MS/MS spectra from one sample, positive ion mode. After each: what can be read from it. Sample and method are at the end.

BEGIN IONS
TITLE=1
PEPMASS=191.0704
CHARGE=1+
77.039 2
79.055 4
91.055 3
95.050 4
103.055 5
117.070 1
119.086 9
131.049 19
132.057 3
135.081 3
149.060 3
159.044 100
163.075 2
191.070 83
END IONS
Ion formula C11H11O3+; adduct and structure open. tR 136 s.
Assigned peaks: m/z 191.070 C11H11O3+ precursor | m/z 159.044 C10H7O2+ | m/z 131.049 C9H7O+ | m/z 119.086 C9H11+ | m/z 103.055 C8H7+ | m/z 95.050 C6H7O+

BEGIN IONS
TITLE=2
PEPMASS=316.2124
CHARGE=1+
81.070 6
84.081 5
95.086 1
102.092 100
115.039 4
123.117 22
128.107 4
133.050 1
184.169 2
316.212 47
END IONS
Likely formula C16H29NO5 ([M+H]+, ion C16H30NO5+). Class: Fatty Acyls. tR 156 s.
Candidates for C16H29NO5 [M+H]+, with the chance of each: 11% COC(=O)CCC(=O)OCCN1C(C)(C)CC(O)CC1(C)C | 3% CC1(C)CC(OC(=O)CCCC(=O)O)CC(C)(C)N1CCO (in silico) | 3% COC(=O)CCC(=O)OC1CC(C)(C)N(CCO)C(C)(C)C1 (in silico) | 83% none of these
Assigned peaks: m/z 316.212 C16H30NO5+ precursor | m/z 128.107 C7H14NO+ | m/z 123.117 C9H15+ | m/z 115.039 C5H7O3+ | m/z 102.092 C5H12NO+ | m/z 84.081 C5H10N+ | m/z 81.070 C6H9+

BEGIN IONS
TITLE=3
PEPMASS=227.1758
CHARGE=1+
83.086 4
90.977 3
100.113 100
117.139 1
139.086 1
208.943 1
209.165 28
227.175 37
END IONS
Ion formula C12H23N2O2+; adduct and structure open. tR 159 s.
Assigned peaks: m/z 227.175 C12H23N2O2+ precursor | m/z 209.165 C12H21N2O+ | m/z 100.113 C6H14N+ | m/z 83.086 C6H11+

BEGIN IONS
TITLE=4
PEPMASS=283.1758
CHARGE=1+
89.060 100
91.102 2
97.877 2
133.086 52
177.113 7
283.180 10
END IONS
[M+H]+ of C12H26O7: Hexaethylene glycol, OCCOCCOCCOCCOCCOCCO. Class: Organooxygen compounds. tR 160 s.
Candidates for C12H26O7 [M+H]+, with the chance of each: 94% Hexaethylene glycol, OCCOCCOCCOCCOCCOCCO | 6% none of these
Assigned peaks: m/z 177.113 C8H17O4+ (*CCOCCOCCOCCO) | m/z 133.086 C6H13O3+ (*CCOCCOCCO) | m/z 89.060 C4H9O2+ (*CCOCCO)

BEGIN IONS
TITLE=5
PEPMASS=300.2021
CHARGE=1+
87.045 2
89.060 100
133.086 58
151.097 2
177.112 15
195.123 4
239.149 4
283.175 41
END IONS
[M+NH4]+ of C12H26O7: Hexaethylene glycol, OCCOCCOCCOCCOCCOCCO. Class: Organooxygen compounds. tR 160 s.
Candidates for C12H26O7 [M+NH4]+, with the chance of each: 95% Hexaethylene glycol, OCCOCCOCCOCCOCCOCCO | 5% none of these
Assigned peaks: m/z 283.175 C12H27O7+ | m/z 195.123 C8H19O5+ (*OCCOCCOCCOCCO) | m/z 133.086 C6H13O3+ (*CCOCCOCCO) | m/z 89.060 C4H9O2+ (*CCOCCO)

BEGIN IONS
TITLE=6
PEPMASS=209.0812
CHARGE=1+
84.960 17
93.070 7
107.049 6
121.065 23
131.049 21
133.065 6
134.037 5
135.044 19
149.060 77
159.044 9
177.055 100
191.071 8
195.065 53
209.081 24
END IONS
Ion formula C11H13O4+; adduct and structure open. tR 168 s.
Assigned peaks: m/z 209.081 C11H13O4+ precursor | m/z 195.065 C10H11O4+ | m/z 191.071 C11H11O3+ | m/z 177.055 C10H9O3+ | m/z 159.044 C10H7O2+ | m/z 149.060 C9H9O2+ | m/z 135.044 C8H7O2+ | m/z 133.065 C9H9O+ | m/z 131.049 C9H7O+ | m/z 121.065 C8H9O+ | m/z 107.049 C7H7O+ | m/z 93.070 C7H9+

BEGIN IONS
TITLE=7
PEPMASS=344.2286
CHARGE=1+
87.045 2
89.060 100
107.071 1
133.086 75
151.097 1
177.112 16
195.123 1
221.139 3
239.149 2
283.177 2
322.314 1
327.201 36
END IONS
[M+NH4]+ of C14H30O8: heptaethylene glycol, OCCOCCOCCOCCOCCOCCOCCO. tR 169 s.
Candidates for C14H30O8 [M+NH4]+, with the chance of each: 96% heptaethylene glycol, OCCOCCOCCOCCOCCOCCOCCO | 4% none of these
Assigned peaks: m/z 327.201 C14H31O8+ | m/z 177.112 C8H17O4+ (*CCOCCOCCOCCO) | m/z 133.086 C6H13O3+ (*CCOCCOCCO) | m/z 89.060 C4H9O2+ (*CCOCCO)

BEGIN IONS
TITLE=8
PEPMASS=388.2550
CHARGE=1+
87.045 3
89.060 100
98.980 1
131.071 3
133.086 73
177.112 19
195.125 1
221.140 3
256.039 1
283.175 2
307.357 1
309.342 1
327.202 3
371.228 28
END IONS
[M+NH4]+ of C16H34O9: Octaethylene glycol, OCCOCCOCCOCCOCCOCCOCCOCCO. tR 176 s.
Candidates for C16H34O9 [M+NH4]+, with the chance of each: 91% Octaethylene glycol, OCCOCCOCCOCCOCCOCCOCCOCCO | 9% none of these
Assigned peaks: m/z 371.228 C16H35O9+ | m/z 177.112 C8H17O4+ (*CCOCCOCCOCCO) | m/z 133.086 C6H13O3+ (*CCOCCOCCO) | m/z 89.060 C4H9O2+ (*CCOCCO)

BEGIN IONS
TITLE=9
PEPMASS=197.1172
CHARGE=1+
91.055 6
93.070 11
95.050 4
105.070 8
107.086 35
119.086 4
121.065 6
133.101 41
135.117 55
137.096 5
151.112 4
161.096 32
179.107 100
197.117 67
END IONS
Level 2: Loliolide | C11H16O3 | [M+H]+ | OC1CC(C)(C)C2=CC(=O)OC2(C)C1. tR 206 s.
Assigned peaks: m/z 197.117 C11H17O3+ precursor | m/z 179.107 C11H15O2+ | m/z 161.096 C11H13O+ | m/z 151.112 C10H15O+ | m/z 137.096 C9H13O+ | m/z 135.117 C10H15+ | m/z 133.101 C10H13+ | m/z 121.065 C8H9O+ | m/z 119.086 C9H11+ | m/z 107.086 C8H11+ | m/z 105.070 C8H9+ | m/z 95.050 C6H7O+ | m/z 93.070 C7H9+ | m/z 91.055 C7H7+

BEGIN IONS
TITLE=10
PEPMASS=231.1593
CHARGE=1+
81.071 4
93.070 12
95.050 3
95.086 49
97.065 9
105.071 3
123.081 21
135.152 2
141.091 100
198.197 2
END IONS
Likely formula C12H22O4 ([M+H]+, ion C12H23O4+). tR 209 s.
Assigned peaks: m/z 141.091 C8H13O2+ | m/z 123.081 C8H11O+ | m/z 97.065 C6H9O+ | m/z 95.086 C7H11+ | m/z 93.070 C7H9+

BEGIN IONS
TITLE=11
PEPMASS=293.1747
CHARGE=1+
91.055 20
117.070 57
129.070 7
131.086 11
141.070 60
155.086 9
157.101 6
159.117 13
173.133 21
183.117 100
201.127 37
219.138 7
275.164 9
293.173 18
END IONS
Ion formula C17H25O4+; adduct and structure open. tR 224 s.
Assigned peaks: m/z 293.173 C17H25O4+ precursor | m/z 219.138 C14H19O2+ | m/z 201.127 C14H17O+ | m/z 183.117 C14H15+ | m/z 173.133 C13H17+ | m/z 159.117 C12H15+ | m/z 157.101 C12H13+ | m/z 155.086 C12H11+ | m/z 141.070 C11H9+ | m/z 131.086 C10H11+ | m/z 129.070 C10H9+ | m/z 117.070 C9H9+ | m/z 91.055 C7H7+

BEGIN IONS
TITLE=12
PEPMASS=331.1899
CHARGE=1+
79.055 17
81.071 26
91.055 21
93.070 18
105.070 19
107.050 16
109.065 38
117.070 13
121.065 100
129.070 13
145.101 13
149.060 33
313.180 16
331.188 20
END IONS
Ion formula C20H27O4+; adduct and structure open. tR 225 s.
Assigned peaks: m/z 331.188 C20H27O4+ precursor | m/z 313.180 C20H25O3+ | m/z 149.060 C9H9O2+ | m/z 145.101 C11H13+ | m/z 129.070 C10H9+ | m/z 121.065 C8H9O+ | m/z 117.070 C9H9+ | m/z 109.065 C7H9O+ | m/z 107.050 C7H7O+ | m/z 105.070 C8H9+ | m/z 93.070 C7H9+ | m/z 91.055 C7H7+ | m/z 81.071 C6H9+ | m/z 79.055 C6H7+

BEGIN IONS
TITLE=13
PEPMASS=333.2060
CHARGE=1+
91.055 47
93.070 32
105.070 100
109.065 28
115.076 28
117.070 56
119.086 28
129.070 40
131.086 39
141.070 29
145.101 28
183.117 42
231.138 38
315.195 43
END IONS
Ion formula C20H29O4+; adduct and structure open. tR 231 s.
Assigned peaks: m/z 315.195 C20H27O3+ | m/z 231.138 C15H19O2+ | m/z 183.117 C14H15+ | m/z 145.101 C11H13+ | m/z 141.070 C11H9+ | m/z 131.086 C10H11+ | m/z 129.070 C10H9+ | m/z 119.086 C9H11+ | m/z 117.070 C9H9+ | m/z 115.076 C6H11O2+ | m/z 109.065 C7H9O+ | m/z 105.070 C8H9+ | m/z 93.070 C7H9+ | m/z 91.055 C7H7+

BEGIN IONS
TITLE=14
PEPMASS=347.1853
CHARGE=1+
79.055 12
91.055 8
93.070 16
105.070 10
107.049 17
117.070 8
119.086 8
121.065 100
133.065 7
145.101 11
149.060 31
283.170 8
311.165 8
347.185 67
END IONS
Ion formula C20H27O5+; adduct and structure open. tR 233 s.
Assigned peaks: m/z 347.185 C20H27O5+ precursor | m/z 311.165 C20H23O3+ | m/z 283.170 C19H23O2+ | m/z 149.060 C9H9O2+ | m/z 145.101 C11H13+ | m/z 133.065 C9H9O+ | m/z 121.065 C8H9O+ | m/z 119.086 C9H11+ | m/z 117.070 C9H9+ | m/z 107.049 C7H7O+ | m/z 105.070 C8H9+ | m/z 93.070 C7H9+ | m/z 91.055 C7H7+ | m/z 79.055 C6H7+

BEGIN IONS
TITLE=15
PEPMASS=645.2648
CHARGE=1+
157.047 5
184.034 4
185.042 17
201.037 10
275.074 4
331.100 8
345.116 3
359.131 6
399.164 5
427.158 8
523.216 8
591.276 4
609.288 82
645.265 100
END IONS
Unknown. tR 234 s.

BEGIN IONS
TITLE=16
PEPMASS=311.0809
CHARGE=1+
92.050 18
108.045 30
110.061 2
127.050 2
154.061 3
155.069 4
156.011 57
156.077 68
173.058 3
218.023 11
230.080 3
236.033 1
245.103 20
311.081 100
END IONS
Sulfadimethoxine, C12H14N4O4S, [M+H]+, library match (level 2). SMILES COc1cc(NS(=O)(=O)c2ccc(N)cc2)nc(OC)n1. tR 244 s.
Assigned peaks: m/z 311.081 C12H15N4O4S+ precursor | m/z 245.103 C12H13N4O2+ | m/z 218.023 C6H8N3O4S+ (*S(=O)(=O)Nc1cc(OC)nc(OC)n1) | m/z 156.077 C6H10N3O2+ (*Nc1cc(OC)nc(OC)n1) | m/z 156.011 C6H6NO2S+ (*S(=O)(=O)c1ccc(N)cc1) | m/z 154.061 C6H8N3O2+ (*Nc1cc(OC)nc(OC)n1) | m/z 127.050 C5H7N2O2+ | m/z 110.061 C6H8NO+ | m/z 108.045 C6H6NO+ | m/z 92.050 C6H6N+ (*c1ccc(N)cc1)

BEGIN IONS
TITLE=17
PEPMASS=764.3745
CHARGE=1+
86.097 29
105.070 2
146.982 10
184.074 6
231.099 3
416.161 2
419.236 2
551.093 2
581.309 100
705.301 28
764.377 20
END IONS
Not annotated. tR 245 s.

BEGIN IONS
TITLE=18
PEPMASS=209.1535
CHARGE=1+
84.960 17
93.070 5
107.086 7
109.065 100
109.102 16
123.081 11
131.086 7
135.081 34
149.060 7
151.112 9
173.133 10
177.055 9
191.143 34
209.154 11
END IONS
Ion formula C13H21O2+; adduct and structure open. tR 248 s.
Assigned peaks: m/z 209.154 C13H21O2+ precursor | m/z 191.143 C13H19O+ | m/z 173.133 C13H17+ | m/z 151.112 C10H15O+ | m/z 135.081 C9H11O+ | m/z 131.086 C10H11+ | m/z 123.081 C8H11O+ | m/z 109.102 C8H13+ | m/z 109.065 C7H9O+ | m/z 107.086 C8H11+ | m/z 93.070 C7H9+

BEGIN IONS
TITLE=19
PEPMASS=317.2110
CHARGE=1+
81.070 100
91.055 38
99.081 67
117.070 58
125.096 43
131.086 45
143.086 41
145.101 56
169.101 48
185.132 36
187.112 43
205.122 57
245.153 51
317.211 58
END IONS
Ion formula C20H29O3+; adduct and structure open. tR 248 s.
Assigned peaks: m/z 317.211 C20H29O3+ precursor | m/z 205.122 C13H17O2+ | m/z 187.112 C13H15O+ | m/z 185.132 C14H17+ | m/z 169.101 C13H13+ | m/z 145.101 C11H13+ | m/z 143.086 C11H11+ | m/z 131.086 C10H11+ | m/z 125.096 C8H13O+ | m/z 117.070 C9H9+ | m/z 99.081 C6H11O+ | m/z 91.055 C7H7+ | m/z 81.070 C6H9+

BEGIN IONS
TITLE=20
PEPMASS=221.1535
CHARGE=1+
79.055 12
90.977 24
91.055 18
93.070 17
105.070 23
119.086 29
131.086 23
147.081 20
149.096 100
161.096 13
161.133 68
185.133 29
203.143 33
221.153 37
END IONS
Ion formula C14H21O2+; adduct and structure open. tR 248 s.
Assigned peaks: m/z 221.153 C14H21O2+ precursor | m/z 203.143 C14H19O+ | m/z 185.133 C14H17+ | m/z 161.133 C12H17+ | m/z 161.096 C11H13O+ | m/z 149.096 C10H13O+ | m/z 147.081 C10H11O+ | m/z 131.086 C10H11+ | m/z 119.086 C9H11+ | m/z 105.070 C8H9+ | m/z 93.070 C7H9+ | m/z 91.055 C7H7+ | m/z 79.055 C6H7+

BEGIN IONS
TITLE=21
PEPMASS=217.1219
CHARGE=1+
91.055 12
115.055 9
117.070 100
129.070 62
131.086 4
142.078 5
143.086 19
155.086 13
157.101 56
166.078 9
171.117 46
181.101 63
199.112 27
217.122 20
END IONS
Ion formula C14H17O2+; adduct and structure open. tR 254 s.
Assigned peaks: m/z 217.122 C14H17O2+ precursor | m/z 199.112 C14H15O+ | m/z 181.101 C14H13+ | m/z 171.117 C13H15+ | m/z 157.101 C12H13+ | m/z 155.086 C12H11+ | m/z 143.086 C11H11+ | m/z 131.086 C10H11+ | m/z 129.070 C10H9+ | m/z 117.070 C9H9+ | m/z 115.055 C9H7+ | m/z 91.055 C7H7+

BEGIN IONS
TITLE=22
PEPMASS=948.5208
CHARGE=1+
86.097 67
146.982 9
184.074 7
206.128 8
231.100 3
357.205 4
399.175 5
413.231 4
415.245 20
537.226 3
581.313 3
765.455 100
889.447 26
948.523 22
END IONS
Not annotated. tR 263 s.

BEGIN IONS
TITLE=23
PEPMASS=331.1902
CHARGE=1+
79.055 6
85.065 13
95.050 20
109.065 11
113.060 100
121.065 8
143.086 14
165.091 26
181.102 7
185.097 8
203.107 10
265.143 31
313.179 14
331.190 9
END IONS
Ion formula C20H27O4+; adduct and structure open. tR 270 s.
Assigned peaks: m/z 331.190 C20H27O4+ precursor | m/z 265.143 C15H21O4+ | m/z 203.107 C13H15O2+ | m/z 185.097 C13H13O+ | m/z 181.102 C14H13+ | m/z 165.091 C10H13O2+ | m/z 143.086 C11H11+ | m/z 121.065 C8H9O+ | m/z 113.060 C6H9O2+ | m/z 109.065 C7H9O+ | m/z 95.050 C6H7O+ | m/z 85.065 C5H9O+ | m/z 79.055 C6H7+

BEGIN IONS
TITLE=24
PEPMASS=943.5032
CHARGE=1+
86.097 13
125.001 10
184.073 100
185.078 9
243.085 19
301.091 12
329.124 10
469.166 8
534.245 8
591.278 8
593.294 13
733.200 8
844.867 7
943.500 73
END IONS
Not annotated. tR 277 s.

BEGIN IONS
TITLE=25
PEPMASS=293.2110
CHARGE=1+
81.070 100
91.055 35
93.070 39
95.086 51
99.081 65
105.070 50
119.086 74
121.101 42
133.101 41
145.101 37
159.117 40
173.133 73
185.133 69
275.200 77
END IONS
Ion formula C18H29O3+; adduct and structure open. tR 277 s.
Assigned peaks: m/z 275.200 C18H27O2+ | m/z 173.133 C13H17+ | m/z 159.117 C12H15+ | m/z 145.101 C11H13+ | m/z 133.101 C10H13+ | m/z 121.101 C9H13+ | m/z 119.086 C9H11+ | m/z 105.070 C8H9+ | m/z 99.081 C6H11O+ | m/z 95.086 C7H11+ | m/z 93.070 C7H9+ | m/z 91.055 C7H7+ | m/z 81.070 C6H9+

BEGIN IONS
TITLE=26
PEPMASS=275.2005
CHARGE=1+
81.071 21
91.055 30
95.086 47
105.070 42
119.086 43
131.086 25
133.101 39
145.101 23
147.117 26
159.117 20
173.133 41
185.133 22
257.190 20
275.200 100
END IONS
Ion formula C18H27O2+; adduct and structure open. tR 278 s.
Assigned peaks: m/z 275.200 C18H27O2+ precursor | m/z 257.190 C18H25O+ | m/z 185.133 C14H17+ | m/z 173.133 C13H17+ | m/z 159.117 C12H15+ | m/z 147.117 C11H15+ | m/z 145.101 C11H13+ | m/z 133.101 C10H13+ | m/z 131.086 C10H11+ | m/z 119.086 C9H11+ | m/z 105.070 C8H9+ | m/z 95.086 C7H11+ | m/z 91.055 C7H7+ | m/z 81.071 C6H9+

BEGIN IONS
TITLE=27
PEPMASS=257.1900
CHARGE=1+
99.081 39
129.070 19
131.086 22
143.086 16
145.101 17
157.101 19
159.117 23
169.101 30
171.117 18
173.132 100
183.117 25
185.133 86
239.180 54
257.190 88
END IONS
Ion formula probably C18H25O+. Another ion of the same compound would help confirm this. tR 278 s.
Assigned peaks: m/z 257.190 C18H25O+ precursor | m/z 239.180 C18H23+ | m/z 185.133 C14H17+ | m/z 183.117 C14H15+ | m/z 173.132 C13H17+ | m/z 171.117 C13H15+ | m/z 169.101 C13H13+ | m/z 159.117 C12H15+ | m/z 157.101 C12H13+ | m/z 145.101 C11H13+ | m/z 143.086 C11H11+ | m/z 131.086 C10H11+ | m/z 129.070 C10H9+ | m/z 99.081 C6H11O+

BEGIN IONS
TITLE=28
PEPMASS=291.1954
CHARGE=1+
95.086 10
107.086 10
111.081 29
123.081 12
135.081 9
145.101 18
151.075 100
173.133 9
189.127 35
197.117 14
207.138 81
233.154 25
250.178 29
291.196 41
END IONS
Ion formula C18H27O3+; adduct and structure open. tR 280 s.
Assigned peaks: m/z 291.196 C18H27O3+ precursor | m/z 233.154 C15H21O2+ | m/z 207.138 C13H19O2+ | m/z 197.117 C11H17O3+ | m/z 189.127 C13H17O+ | m/z 173.133 C13H17+ | m/z 151.075 C9H11O2+ | m/z 145.101 C11H13+ | m/z 135.081 C9H11O+ | m/z 123.081 C8H11O+ | m/z 111.081 C7H11O+ | m/z 107.086 C8H11+ | m/z 95.086 C7H11+

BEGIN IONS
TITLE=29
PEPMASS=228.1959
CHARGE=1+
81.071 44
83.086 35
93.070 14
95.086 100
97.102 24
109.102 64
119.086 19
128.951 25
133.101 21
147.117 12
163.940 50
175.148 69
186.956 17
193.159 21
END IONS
Ion formula C13H26NO2+; adduct and structure open. tR 280 s.
Assigned peaks: m/z 193.159 C13H21O+ | m/z 175.148 C13H19+ | m/z 147.117 C11H15+ | m/z 133.101 C10H13+ | m/z 119.086 C9H11+ | m/z 109.102 C8H13+ | m/z 97.102 C7H13+ | m/z 95.086 C7H11+ | m/z 93.070 C7H9+ | m/z 83.086 C6H11+ | m/z 81.071 C6H9+

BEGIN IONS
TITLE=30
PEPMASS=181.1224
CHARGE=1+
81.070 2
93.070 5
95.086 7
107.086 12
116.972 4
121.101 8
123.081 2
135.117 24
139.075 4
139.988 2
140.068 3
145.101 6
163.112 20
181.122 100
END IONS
Putatively Dihydroactinidiolide (C11H16O2, [M+H]+): CC1(C)CCCC2(C)OC(=O)C=C12. tR 282 s.
Assigned peaks: m/z 181.122 C11H17O2+ precursor | m/z 163.112 C11H15O+ | m/z 145.101 C11H13+ | m/z 139.075 C8H11O2+ | m/z 135.117 C10H15+ | m/z 123.081 C8H11O+ | m/z 121.101 C9H13+ | m/z 107.086 C8H11+ | m/z 95.086 C7H11+ | m/z 93.070 C7H9+ | m/z 81.070 C6H9+

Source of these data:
Organism or sample type: Stachytarpheta cayennensis
MS platform: Q Exactive
Preparation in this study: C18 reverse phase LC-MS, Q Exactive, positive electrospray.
Sample metadata: material: plant; method: C18 reverse phase, positive mode, Q Exactive; latitude and longitude as deposited: 21.64 N, 158.07 W; extract: methanol-water (4:1)
Project: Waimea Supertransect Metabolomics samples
